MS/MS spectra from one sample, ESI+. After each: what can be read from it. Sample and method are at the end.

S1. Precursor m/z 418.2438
major (> 50 %):
116.071,135.080 [C9H11O+],201.112 [C10H17O4+],209.117 [C12H17O3+]
moderate (10–50 %):
101.060 [C5H9O2+],111.044 [C6H7O2+],129.055 [C6H9O3+],147.065 [C6H11O4+],183.102 [C10H15O3+],401.217 [C20H33O8+ (loss of NH3)]
minor (≤ 10 %):
83.049 [C5H7O+],173.096 [C12H13O+],255.158 [C14H23O4+],329.160 [C16H25O7+ (loss of C4H11NO)],400.215
ID: Ion formula C20H36NO8+; adduct and structure open. Eluted at 6.7 min.

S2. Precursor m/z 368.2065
major (> 50 %):
183.138 [C11H19O2+],315.159 [C19H23O4+ (loss of 2 H2O + NH3)],333.170 [C19H25O5+ (loss of H2O + NH3)],351.181 [C19H27O6+ (loss of NH3)]
moderate (10–50 %):
89.060 [C4H9O2+],121.101 [C9H13+],139.112 [C9H15O+],245.153 [C16H21O2+],259.169 [C17H23O2+],269.154 [C18H21O2+ (loss of CH9NO4)],287.164 [C18H23O3+ (loss of CH7NO3)],305.138 [C17H21O5+ (loss of C2H9NO)],305.175 [C18H25O4+ (loss of CH5NO2)],315.196,333.133,333.234,351.143,368.209 [C19H30NO6+ precursor]
ID: Ion C19H30NO6+, likely [M+NH4]+ of C19H26O6; structure open. Eluted at 6.7 min.

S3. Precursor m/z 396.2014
major (> 50 %):
315.159 [C19H23O4+ (loss of CH7NO3)],333.170 [C19H25O5+ (loss of CH5NO2)],343.154 [C20H23O5+ (loss of 2 H2O + NH3)],361.165 [C20H25O6+ (loss of H2O + NH3)],379.176 [C20H27O7+ (loss of NH3)]
moderate (10–50 %):
127.075 [C7H11O2+],131.070 [C6H11O3+],255.138 [C17H19O2+],269.154 [C18H21O2+],271.169 [C18H23O2+],287.164 [C18H23O3+],297.149 [C19H21O3+ (loss of CH9NO4)],301.144 [C18H21O4+ (loss of C2H9NO3)],319.154 [C18H23O5+ (loss of C2H7NO2)],325.144 [C20H21O4+ (loss of H9NO3)],333.133 [C18H21O6+ (loss of C2H9NO)],343.191,361.202
ID: Ion C20H30NO7+, likely [M+NH4]+ of C20H26O7; structure open. Eluted at 6.7 min.

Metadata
Source given for the study: environmental samples
Mass spectrometer: Q Exactive
Study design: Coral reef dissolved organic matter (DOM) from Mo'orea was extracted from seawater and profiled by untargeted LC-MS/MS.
Setting: coral reef, Mo'orea
Material: seawater DOM (PPL extract)
Method: Q Exactive LC-MS/MS, PPL extract
Study: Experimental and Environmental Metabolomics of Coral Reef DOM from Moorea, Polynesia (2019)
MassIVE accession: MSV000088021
